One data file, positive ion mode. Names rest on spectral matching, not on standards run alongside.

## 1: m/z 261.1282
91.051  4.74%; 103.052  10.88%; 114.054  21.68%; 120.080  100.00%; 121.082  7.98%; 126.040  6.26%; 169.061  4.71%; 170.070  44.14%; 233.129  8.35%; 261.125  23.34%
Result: Ion formula C14H17N2O3+; adduct and structure open. Likely class: Carboxylic acids and derivatives. tR 97 s.

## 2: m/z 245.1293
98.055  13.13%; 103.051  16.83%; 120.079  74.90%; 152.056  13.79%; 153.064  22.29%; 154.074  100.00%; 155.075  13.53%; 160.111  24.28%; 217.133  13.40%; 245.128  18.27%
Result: Ion formula C14H17N2O2+; adduct and structure open. Likely class: Carboxylic acids and derivatives. tR 111 s.

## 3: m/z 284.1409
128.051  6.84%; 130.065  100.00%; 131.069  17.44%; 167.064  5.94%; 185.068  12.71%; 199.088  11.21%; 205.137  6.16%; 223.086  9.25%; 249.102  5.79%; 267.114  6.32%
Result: Fragments: 223.086 C14H11N2O+, 199.088 C12H11N2O+, 130.065 C9H8N+. Ion C16H18N3O2+, likely [M+H]+ of C16H17N3O2; structure open. Likely class: Indoles and derivatives. tR 124 s.

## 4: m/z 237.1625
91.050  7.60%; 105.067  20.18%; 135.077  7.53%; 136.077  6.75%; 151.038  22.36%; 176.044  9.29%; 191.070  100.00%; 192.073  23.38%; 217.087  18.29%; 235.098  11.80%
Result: Unknown. tR 125 s.

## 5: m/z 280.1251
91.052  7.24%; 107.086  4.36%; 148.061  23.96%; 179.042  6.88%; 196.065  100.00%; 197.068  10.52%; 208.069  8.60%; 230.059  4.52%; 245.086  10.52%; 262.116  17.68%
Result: Ion C12H18N5OS+, likely [M+H]+ of C12H17N5OS; structure open. Likely class: Imidazopyrimidines. tR 147 s.

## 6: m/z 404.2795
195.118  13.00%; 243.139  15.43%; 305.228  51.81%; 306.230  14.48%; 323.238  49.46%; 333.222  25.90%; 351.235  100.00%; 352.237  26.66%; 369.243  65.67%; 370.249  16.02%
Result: Assigned ions: 369.243 C24H33O3+, 351.235 C24H31O2+, 305.228 C23H29+. Ion formula C24H38NO4+; adduct and structure open. Likely class: Steroids and steroid derivatives. tR 156 s.
Ranked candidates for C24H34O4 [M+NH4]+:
3,12-Dioxo-5beta-chol-14-en-24-oic Acid, CC(CCC(=O)O)C1CC=C2C3CCC4CC(=O)CCC4(C)C3CC(=O)C21C (27%)
none of these (73%)

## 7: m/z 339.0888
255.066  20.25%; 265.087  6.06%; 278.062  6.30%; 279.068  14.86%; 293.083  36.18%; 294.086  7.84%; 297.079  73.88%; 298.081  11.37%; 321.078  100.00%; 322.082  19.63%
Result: Main product ions: 321.078 C19H13O5+, 297.079 C17H13O5+, 293.083 C18H13O4+, 279.068 C17H11O4+, 265.087 C17H13O3+, 255.066 C15H11O4+. Level 2: Rabelomycin | C19H14O6 | [M+H]+ | C1c2cc(O)c3c(c2C(=O)CC1(C)O)C(=O)c1cccc(O)c1C3=O. Compound class: Phenylpropanoids and polyketides / Angucyclines. tR 177 s.

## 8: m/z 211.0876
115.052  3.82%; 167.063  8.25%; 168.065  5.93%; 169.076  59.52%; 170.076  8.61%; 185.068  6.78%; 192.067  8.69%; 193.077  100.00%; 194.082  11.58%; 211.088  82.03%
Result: The precursor loses H2O (water) to 193.077. C13H10N2O, seen as [M+H]+. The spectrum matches 1-acetyl beta carboline, c1cccc2[nH]c3c(C(C)=O)nccc3c12 (MSI level 2). (Alkaloids and derivatives / Harmala alkaloids). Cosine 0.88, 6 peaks. tR 187 s.

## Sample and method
Organism: Streptomyces sp. QL37
Acquired on: microTOF LC
Preparation in this study: Culture extracts diluted 1:10 and analysed by microTOF LC-MS; media controls diluted 1:10 or 1:100.
Study design: Extracts of Streptomyces sp. QL37 wild type, lug gene mutants and strains with lug genes expressed from an ermE promoter were grown on MM and R5 media and analysed alongside media controls and a lugdunomycin standard. The design tests the role of lug genes in lugdunomycin production.
Medium: R5 medium
Genotype: knockout of lugOII
Project: Streptomyces species QL37 standards
